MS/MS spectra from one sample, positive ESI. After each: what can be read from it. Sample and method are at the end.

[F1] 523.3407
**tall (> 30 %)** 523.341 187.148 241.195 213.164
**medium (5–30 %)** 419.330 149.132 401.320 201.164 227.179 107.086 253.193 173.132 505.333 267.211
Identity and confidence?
Best ion formula, uncertain: C33H47O5+. It comes off at 402 s.
Peak assignments: 107.086 = C8H11+; 149.132 = C11H17+; 173.132 = C13H17+; 187.148 = C14H19+; 201.164 = C15H21+; 213.164 = C16H21+; 227.179 = C17H23+; 241.195 = C18H25+; 267.211 = C20H27+; 401.320 = C30H41+; 419.330 = C30H43O+; 505.333 = C33H45O4+; 523.341 = C33H47O5+ (precursor)

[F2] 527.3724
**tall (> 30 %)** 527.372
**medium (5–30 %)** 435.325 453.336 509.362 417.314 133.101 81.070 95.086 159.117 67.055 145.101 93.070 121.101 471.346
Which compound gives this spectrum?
The ion is C33H51O5+. It comes off at 504 s.
Peak assignments: 67.055 = C5H7+; 81.070 = C6H9+; 93.070 = C7H9+; 95.086 = C7H11+; 133.101 = C10H13+; 145.101 = C11H13+; 159.117 = C12H15+; 417.314 = C30H41O+; 435.325 = C30H43O2+; 453.336 = C30H45O3+; 471.346 = C30H47O4+; 509.362 = C33H49O4+; 527.372 = C33H51O5+ (precursor)

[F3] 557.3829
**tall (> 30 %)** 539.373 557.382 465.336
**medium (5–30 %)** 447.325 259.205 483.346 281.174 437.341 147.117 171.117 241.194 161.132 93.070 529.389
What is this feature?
The ion is C34H53O6+. It comes off at 480 s.
Peak assignments: 93.070 = C7H9+; 147.117 = C11H15+; 161.132 = C12H17+; 171.117 = C13H15+; 241.194 = C18H25+; 259.205 = C18H27O+; 281.174 = C16H25O4+; 437.341 = C30H45O2+; 447.325 = C31H43O2+; 465.336 = C31H45O3+; 483.346 = C31H47O4+; 529.389 = C33H53O5+; 539.373 = C34H51O5+; 557.382 = C34H53O6+ (precursor)

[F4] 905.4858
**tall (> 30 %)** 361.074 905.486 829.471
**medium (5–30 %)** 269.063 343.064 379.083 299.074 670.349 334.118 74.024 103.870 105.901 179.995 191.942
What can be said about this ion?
C46H74NaO16+; most likely C46H74O16 as [M+Na]+. No structure assigned. It comes off at 421 s.
Peak assignments: 269.063 = C10H14NaO7+; 299.074 = C11H16NaO8+; 343.064 = C12H16NaO10+; 361.074 = C12H18NaO11+; 379.083 = C12H20NaO12+; 905.486 = C46H74NaO16+ (precursor)

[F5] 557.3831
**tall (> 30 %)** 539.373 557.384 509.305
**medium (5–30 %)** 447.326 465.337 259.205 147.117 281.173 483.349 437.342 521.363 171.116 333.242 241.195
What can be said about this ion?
The ion is C34H53O6+. It comes off at 460 s.
Peak assignments: 147.117 = C11H15+; 171.116 = C13H15+; 241.195 = C18H25+; 259.205 = C18H27O+; 333.242 = C21H33O3+; 437.342 = C30H45O2+; 447.326 = C31H43O2+; 465.337 = C31H45O3+; 483.349 = C31H47O4+; 521.363 = C34H49O4+; 539.373 = C34H51O5+; 557.384 = C34H53O6+ (precursor)

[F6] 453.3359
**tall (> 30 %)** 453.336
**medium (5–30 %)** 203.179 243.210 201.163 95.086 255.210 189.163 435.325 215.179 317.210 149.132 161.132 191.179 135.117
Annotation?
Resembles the [M+H-H2O]+ spectrum of Betulonic acid (C=C(C)C1CCC2(C(=O)O)CCC3(C)C(CCC4C5(C)CCC(=O)C(C)(C)C5CCC43C)C12, m/z 437.3414); the precursor differs by +O. 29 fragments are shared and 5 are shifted. Ion formula C30H45O3+. The link is tentative. It comes off at 445 s.
Peak assignments: 95.086 = C7H11+; 135.117 = C10H15+; 149.132 = C11H17+; 161.132 = C12H17+; 189.163 = C14H21+; 191.179 = C14H23+; 201.163 = C15H21+; 203.179 = C15H23+; 215.179 = C16H23+; 453.336 = C30H45O3+ (precursor)

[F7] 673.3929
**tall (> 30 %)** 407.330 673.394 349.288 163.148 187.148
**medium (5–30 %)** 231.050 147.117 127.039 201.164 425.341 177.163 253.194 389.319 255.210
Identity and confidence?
The ion is C38H57O10+. It comes off at 404 s.
Peak assignments: 127.039 = C6H7O3+; 147.117 = C11H15+; 163.148 = C12H19+; 177.163 = C13H21+; 187.148 = C14H19+; 201.164 = C15H21+; 231.050 = C9H11O7+; 253.194 = C19H25+; 255.210 = C19H27+; 349.288 = C26H37+; 389.319 = C29H41+; 407.330 = C29H43O+; 425.341 = C29H45O2+; 673.394 = C38H57O10+ (precursor)

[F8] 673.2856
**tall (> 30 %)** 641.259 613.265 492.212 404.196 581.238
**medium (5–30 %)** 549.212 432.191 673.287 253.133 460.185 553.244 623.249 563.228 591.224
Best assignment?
C36H41N4O9+; most likely C36H40N4O9 as [M+H]+. No structure assigned. Class: Tetrapyrroles and derivatives. It comes off at 492 s.
Peak assignments: 253.133 = C16H17N2O+; 404.196 = C24H26N3O3+; 432.191 = C25H26N3O4+; 460.185 = C26H26N3O5+; 492.212 = C27H30N3O6+; 549.212 = C31H33O9+; 581.238 = C33H33N4O6+; 591.224 = C34H31N4O6+; 613.265 = C34H37N4O7+; 623.249 = C35H35N4O7+; 641.259 = C35H37N4O8+; 673.287 = C36H41N4O9+ (precursor)

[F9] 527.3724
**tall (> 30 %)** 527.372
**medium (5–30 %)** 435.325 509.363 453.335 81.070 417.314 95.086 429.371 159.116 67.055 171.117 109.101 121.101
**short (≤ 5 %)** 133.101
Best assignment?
The ion is C33H51O5+. It comes off at 482 s.
Peak assignments: 67.055 = C5H7+; 81.070 = C6H9+; 95.086 = C7H11+; 109.101 = C8H13+; 133.101 = C10H13+; 159.116 = C12H15+; 171.117 = C13H15+; 417.314 = C30H41O+; 429.371 = C29H49O2+; 435.325 = C30H43O2+; 453.335 = C30H45O3+; 509.363 = C33H49O4+; 527.372 = C33H51O5+ (precursor)

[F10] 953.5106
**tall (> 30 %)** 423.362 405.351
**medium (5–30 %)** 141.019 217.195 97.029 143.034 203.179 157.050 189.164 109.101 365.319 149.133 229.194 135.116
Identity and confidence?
The ion is C49H77O18+. It comes off at 442 s.
Peak assignments: 97.029 = C5H5O2+; 109.101 = C8H13+; 135.116 = C10H15+; 141.019 = C6H5O4+; 143.034 = C6H7O4+; 149.133 = C11H17+; 157.050 = C7H9O4+; 189.164 = C14H21+; 203.179 = C15H23+; 217.195 = C16H25+; 229.194 = C17H25+; 365.319 = C27H41+; 405.351 = C30H45+; 423.362 = C30H47O+

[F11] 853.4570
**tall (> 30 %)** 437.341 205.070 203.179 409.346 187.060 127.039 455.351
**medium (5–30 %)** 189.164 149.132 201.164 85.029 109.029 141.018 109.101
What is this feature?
C44H69O16+; most likely C44H68O16 as [M+H]+. No structure assigned. Class: Prenol lipids. It comes off at 430 s.
Peak assignments: 85.029 = C4H5O2+; 109.029 = C6H5O2+; 109.101 = C8H13+; 127.039 = C6H7O3+; 141.018 = C6H5O4+; 149.132 = C11H17+; 187.060 = C8H11O5+; 189.164 = C14H21+; 201.164 = C15H21+; 203.179 = C15H23+; 205.070 = C8H13O6+; 409.346 = C29H45O+; 437.341 = C30H45O2+; 455.351 = C30H47O3+

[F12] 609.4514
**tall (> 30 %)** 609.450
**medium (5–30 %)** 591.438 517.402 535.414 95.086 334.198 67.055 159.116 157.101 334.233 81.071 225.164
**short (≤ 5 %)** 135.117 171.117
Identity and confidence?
Best ion formula, uncertain: C39H61O5+. It comes off at 509 s.
Peak assignments: 67.055 = C5H7+; 81.071 = C6H9+; 95.086 = C7H11+; 135.117 = C10H15+; 157.101 = C12H13+; 159.116 = C12H15+; 171.117 = C13H15+; 225.164 = C17H21+; 517.402 = C36H53O2+; 535.414 = C36H55O3+; 591.438 = C39H59O4+; 609.450 = C39H61O5+ (precursor)

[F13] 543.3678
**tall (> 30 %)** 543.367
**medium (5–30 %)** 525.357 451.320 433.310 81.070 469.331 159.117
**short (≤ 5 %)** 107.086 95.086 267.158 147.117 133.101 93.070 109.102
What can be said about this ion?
The ion is C33H51O6+. It comes off at 454 s.
Peak assignments: 81.070 = C6H9+; 93.070 = C7H9+; 95.086 = C7H11+; 107.086 = C8H11+; 109.102 = C8H13+; 133.101 = C10H13+; 147.117 = C11H15+; 159.117 = C12H15+; 267.158 = C15H23O4+; 433.310 = C30H41O2+; 451.320 = C30H43O3+; 469.331 = C30H45O4+; 525.357 = C33H49O5+; 543.367 = C33H51O6+ (precursor)

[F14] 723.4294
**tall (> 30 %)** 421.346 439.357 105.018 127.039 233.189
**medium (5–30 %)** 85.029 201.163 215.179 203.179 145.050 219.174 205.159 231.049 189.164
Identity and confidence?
C39H63O12+; most likely C39H62O12 as [M+H]+. No structure assigned. Class: Prenol lipids. It comes off at 410 s.
Peak assignments: 85.029 = C4H5O2+; 105.018 = C3H5O4+; 127.039 = C6H7O3+; 145.050 = C6H9O4+; 189.164 = C14H21+; 201.163 = C15H21+; 203.179 = C15H23+; 205.159 = C14H21O+; 215.179 = C16H23+; 219.174 = C15H23O+; 231.049 = C9H11O7+; 233.189 = C16H25O+; 421.346 = C30H45O+; 439.357 = C30H47O2+

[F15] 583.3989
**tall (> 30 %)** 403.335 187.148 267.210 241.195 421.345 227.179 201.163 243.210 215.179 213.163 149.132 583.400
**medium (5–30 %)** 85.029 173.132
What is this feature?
The ion is C36H55O6+. Class: Prenol lipids. It comes off at 419 s.
Peak assignments: 85.029 = C4H5O2+; 149.132 = C11H17+; 173.132 = C13H17+; 187.148 = C14H19+; 201.163 = C15H21+; 213.163 = C16H21+; 215.179 = C16H23+; 227.179 = C17H23+; 241.195 = C18H25+; 243.210 = C18H27+; 267.210 = C20H27+; 403.335 = C30H43+; 421.345 = C30H45O+; 583.400 = C36H55O6+ (precursor)

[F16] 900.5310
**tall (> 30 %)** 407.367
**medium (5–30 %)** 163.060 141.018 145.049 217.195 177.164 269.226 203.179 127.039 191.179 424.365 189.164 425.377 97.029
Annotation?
C46H78NO16+; most likely C46H74O16 as [M+NH4]+. No structure assigned. It comes off at 421 s.
Peak assignments: 97.029 = C5H5O2+; 127.039 = C6H7O3+; 141.018 = C6H5O4+; 145.049 = C6H9O4+; 163.060 = C6H11O5+; 177.164 = C13H21+; 189.164 = C14H21+; 191.179 = C14H23+; 203.179 = C15H23+; 217.195 = C16H25+; 269.226 = C20H29+; 407.367 = C30H47+; 425.377 = C30H49O+

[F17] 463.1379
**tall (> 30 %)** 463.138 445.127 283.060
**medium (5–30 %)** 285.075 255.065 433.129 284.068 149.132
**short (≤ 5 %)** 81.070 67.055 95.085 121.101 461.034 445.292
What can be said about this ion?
The ion is C26H23O8+. It comes off at 435 s.
Peak assignments: 255.065 = C15H11O4+; 283.060 = C16H11O5+; 284.068 = C16H12O5+•; 285.075 = C16H13O5+; 433.129 = C25H21O7+; 445.127 = C26H21O7+; 463.138 = C26H23O8+ (precursor)

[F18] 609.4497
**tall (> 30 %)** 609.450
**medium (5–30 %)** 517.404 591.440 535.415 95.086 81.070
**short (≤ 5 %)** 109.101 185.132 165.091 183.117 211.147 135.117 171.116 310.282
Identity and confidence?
Best ion formula, uncertain: C39H61O5+. It comes off at 482 s.
Peak assignments: 81.070 = C6H9+; 95.086 = C7H11+; 109.101 = C8H13+; 135.117 = C10H15+; 165.091 = C10H13O2+; 171.116 = C13H15+; 183.117 = C14H15+; 185.132 = C14H17+; 211.147 = C16H19+; 517.404 = C36H53O2+; 535.415 = C36H55O3+; 591.440 = C39H59O4+; 609.450 = C39H61O5+ (precursor)

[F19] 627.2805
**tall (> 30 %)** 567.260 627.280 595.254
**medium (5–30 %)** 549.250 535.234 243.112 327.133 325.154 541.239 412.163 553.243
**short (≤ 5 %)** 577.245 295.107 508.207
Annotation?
C35H39N4O7+; most likely C35H38N4O7 as [M+H]+. No structure assigned. Class: Tetrapyrroles and derivatives. It comes off at 472 s.
Chance of each structure for C35H38N4O7 [M+H]+: C=CC1=C(C)C(=CC2=NC(=C3c4[nH]c(Cc5[nH]c(C=O)c(C)c5CC)c(C)c4C(=O)C3C(=O)OC)C(CCC(=O)O)C2C)NC1=O (0.15); CCC1c2cc3[nH]c4c(c3C)C(=O)C(O)(C(=O)OC)c4c3nc(cc4[nH]c(cc(n2)C1C)c(C(C)=O)c4C)C(C)C3CCC(=O)O (0.03); other (0.82)
Peak assignments: 243.112 = C14H15N2O2+; 295.107 = C17H15N2O3+; 325.154 = C19H21N2O3+; 327.133 = C18H19N2O4+; 508.207 = C27H30N3O7+; 535.234 = C32H31N4O4+; 549.250 = C33H33N4O4+; 553.243 = C32H33N4O5+; 567.260 = C33H35N4O5+; 577.245 = C34H33N4O5+; 595.254 = C34H35N4O6+; 627.280 = C35H39N4O7+ (precursor)

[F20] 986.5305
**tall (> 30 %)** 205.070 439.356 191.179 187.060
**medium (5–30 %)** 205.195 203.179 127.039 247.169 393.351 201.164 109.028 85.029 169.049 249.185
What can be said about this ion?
C49H80NO19+; most likely C49H76O19 as [M+NH4]+. No structure assigned. Class: Prenol lipids. It comes off at 440 s.
Peak assignments: 85.029 = C4H5O2+; 109.028 = C6H5O2+; 127.039 = C6H7O3+; 169.049 = C8H9O4+; 187.060 = C8H11O5+; 191.179 = C14H23+; 201.164 = C15H21+; 203.179 = C15H23+; 205.070 = C8H13O6+; 205.195 = C15H25+; 247.169 = C16H23O2+; 249.185 = C16H25O2+; 393.351 = C29H45+; 439.356 = C30H47O2+

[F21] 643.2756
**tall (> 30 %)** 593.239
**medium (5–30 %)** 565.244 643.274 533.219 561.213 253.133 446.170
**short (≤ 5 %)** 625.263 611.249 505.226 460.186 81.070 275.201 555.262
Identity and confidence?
C35H39N4O8+; most likely C35H38N4O8 as [M+H]+. No structure assigned. Class: Tetrapyrroles and derivatives. It comes off at 467 s.
Peak assignments: 253.133 = C16H17N2O+; 446.170 = C25H24N3O5+; 561.213 = C33H29N4O5+; 565.244 = C33H33N4O5+; 593.239 = C34H33N4O6+; 625.263 = C35H37N4O7+; 643.274 = C35H39N4O8+ (precursor)

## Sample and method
Sample origin: Cladrastis kentukea
MS platform: Orbitrap Fusion
Setting: botanical garden, adult live plants
Material: leaf
Dataset: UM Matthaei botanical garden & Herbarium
